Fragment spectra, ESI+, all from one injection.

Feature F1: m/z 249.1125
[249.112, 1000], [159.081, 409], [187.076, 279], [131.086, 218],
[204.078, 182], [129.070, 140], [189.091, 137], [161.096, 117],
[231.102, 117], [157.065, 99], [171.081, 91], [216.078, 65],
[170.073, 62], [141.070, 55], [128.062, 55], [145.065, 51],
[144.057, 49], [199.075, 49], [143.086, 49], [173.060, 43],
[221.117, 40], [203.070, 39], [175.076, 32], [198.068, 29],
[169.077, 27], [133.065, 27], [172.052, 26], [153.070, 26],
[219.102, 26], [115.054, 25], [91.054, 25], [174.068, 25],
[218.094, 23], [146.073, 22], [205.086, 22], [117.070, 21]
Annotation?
Ion formula C14H17O4+; adduct and structure open. Elutes at 2.9 min.
Peaks:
- 249.112 C14H17O4+ (precursor)
- 231.102 C14H15O3+
- 221.117 C13H17O3+
- 219.102 C13H15O3+
- 216.078 C13H12O3+•
- 205.086 C12H13O3+
- 204.078 C12H12O3+•
- 203.070 C12H11O3+
- 199.075 C13H11O2+
- 189.091 C12H13O2+
- 187.076 C12H11O2+
- 175.076 C11H11O2+
- 173.060 C11H9O2+
- 171.081 C12H11O+
- 170.073 C12H10O+•
- 161.096 C11H13O+
- 159.081 C11H11O+
- 157.065 C11H9O+
- 153.070 C12H9+
- 145.065 C10H9O+
- 144.057 C10H8O+•
- 143.086 C11H11+
- 141.070 C11H9+
- 133.065 C9H9O+
- 131.086 C10H11+
- 129.070 C10H9+
- 128.062 C10H8+•
- 117.070 C9H9+
- 115.054 C9H7+
- 91.054 C7H7+

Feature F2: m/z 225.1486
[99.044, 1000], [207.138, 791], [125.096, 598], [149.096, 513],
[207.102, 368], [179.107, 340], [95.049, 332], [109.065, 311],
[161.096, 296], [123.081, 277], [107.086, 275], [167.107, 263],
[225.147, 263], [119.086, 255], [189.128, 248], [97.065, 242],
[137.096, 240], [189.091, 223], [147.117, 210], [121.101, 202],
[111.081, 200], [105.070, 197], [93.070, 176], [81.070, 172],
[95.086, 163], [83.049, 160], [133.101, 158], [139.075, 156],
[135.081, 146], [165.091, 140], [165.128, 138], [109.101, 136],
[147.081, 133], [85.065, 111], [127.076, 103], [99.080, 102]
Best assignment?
Ion formula C13H21O3+; adduct and structure open. Elutes at 2.8 min.
Peaks:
- 225.147 C13H21O3+ (precursor)
- 207.138 C13H19O2+
- 189.128 C13H17O+
- 179.107 C11H15O2+
- 167.107 C10H15O2+
- 165.128 C11H17O+
- 165.091 C10H13O2+
- 161.096 C11H13O+
- 149.096 C10H13O+
- 147.117 C11H15+
- 147.081 C10H11O+
- 139.075 C8H11O2+
- 137.096 C9H13O+
- 135.081 C9H11O+
- 133.101 C10H13+
- 127.076 C7H11O2+
- 125.096 C8H13O+
- 123.081 C8H11O+
- 121.101 C9H13+
- 119.086 C9H11+
- 111.081 C7H11O+
- 109.101 C8H13+
- 109.065 C7H9O+
- 107.086 C8H11+
- 105.070 C8H9+
- 99.080 C6H11O+
- 99.044 C5H7O2+
- 97.065 C6H9O+
- 95.086 C7H11+
- 95.049 C6H7O+
- 93.070 C7H9+
- 85.065 C5H9O+
- 83.049 C5H7O+
- 81.070 C6H9+

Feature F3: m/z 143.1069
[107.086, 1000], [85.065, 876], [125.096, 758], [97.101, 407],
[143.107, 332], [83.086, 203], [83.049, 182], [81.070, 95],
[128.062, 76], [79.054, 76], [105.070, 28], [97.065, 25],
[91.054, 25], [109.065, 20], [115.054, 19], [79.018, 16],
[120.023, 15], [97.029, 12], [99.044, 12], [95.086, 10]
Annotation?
Ion formula C8H15O2+; adduct and structure open. Elutes at 2.8 min.
Peaks:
- 143.107 C8H15O2+ (precursor)
- 125.096 C8H13O+
- 107.086 C8H11+
- 97.101 C7H13+
- 85.065 C5H9O+
- 83.086 C6H11+
- 83.049 C5H7O+
- 81.070 C6H9+
- 79.054 C6H7+

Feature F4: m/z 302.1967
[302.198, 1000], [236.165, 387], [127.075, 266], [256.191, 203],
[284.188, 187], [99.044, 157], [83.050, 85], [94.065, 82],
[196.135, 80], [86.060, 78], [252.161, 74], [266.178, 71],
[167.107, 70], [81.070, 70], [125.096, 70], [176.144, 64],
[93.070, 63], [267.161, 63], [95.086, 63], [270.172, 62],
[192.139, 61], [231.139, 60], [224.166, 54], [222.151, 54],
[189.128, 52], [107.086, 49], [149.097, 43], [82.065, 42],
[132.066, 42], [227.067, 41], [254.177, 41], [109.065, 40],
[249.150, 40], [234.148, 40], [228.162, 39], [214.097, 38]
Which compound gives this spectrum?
Likely formula C15H27NO5 ([M+H]+, ion C15H28NO5+). Elutes at 2.8 min.
Peaks:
- 302.198 C15H28NO5+ (precursor)
- 256.191 C14H26NO3+
- 254.177 C14H24NO3+
- 236.165 C14H22NO2+
- 234.148 C14H20NO2+
- 224.166 C13H22NO2+
- 192.139 C12H18NO+
- 189.128 C13H17O+
- 176.144 C12H18N+
- 167.107 C10H15O2+
- 149.097 C10H13O+
- 132.066 C5H10NO3+
- 127.075 C7H11O2+
- 125.096 C8H13O+
- 109.065 C7H9O+
- 107.086 C8H11+
- 99.044 C5H7O2+
- 95.086 C7H11+
- 94.065 C6H8N+
- 93.070 C7H9+
- 86.060 C4H8NO+
- 83.050 C5H7O+
- 82.065 C5H8N+
- 81.070 C6H9+

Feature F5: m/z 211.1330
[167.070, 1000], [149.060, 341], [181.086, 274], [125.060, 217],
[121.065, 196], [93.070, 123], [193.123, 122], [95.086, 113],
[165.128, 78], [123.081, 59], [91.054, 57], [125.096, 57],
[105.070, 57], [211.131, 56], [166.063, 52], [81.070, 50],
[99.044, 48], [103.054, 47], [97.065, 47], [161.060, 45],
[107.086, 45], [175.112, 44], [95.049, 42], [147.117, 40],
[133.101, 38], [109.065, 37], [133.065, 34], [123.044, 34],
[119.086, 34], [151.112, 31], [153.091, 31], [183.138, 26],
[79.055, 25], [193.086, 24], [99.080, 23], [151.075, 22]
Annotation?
Ion formula C12H19O3+; adduct and structure open. Elutes at 2.9 min.
Peaks:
- 211.131 C12H19O3+ (precursor)
- 193.123 C12H17O2+
- 181.086 C10H13O3+
- 175.112 C12H15O+
- 167.070 C9H11O3+
- 165.128 C11H17O+
- 149.060 C9H9O2+
- 125.096 C8H13O+
- 125.060 C7H9O2+
- 123.081 C8H11O+
- 121.065 C8H9O+
- 107.086 C8H11+
- 105.070 C8H9+
- 103.054 C8H7+
- 99.044 C5H7O2+
- 97.065 C6H9O+
- 95.086 C7H11+
- 95.049 C6H7O+
- 93.070 C7H9+
- 91.054 C7H7+
- 81.070 C6H9+

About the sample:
Study organism: Homo sapiens
Acquired on: Q Exactive
Material: surface swab
Setting: house
Extract: ethanol
Dataset: Homechem LCMS data
Repository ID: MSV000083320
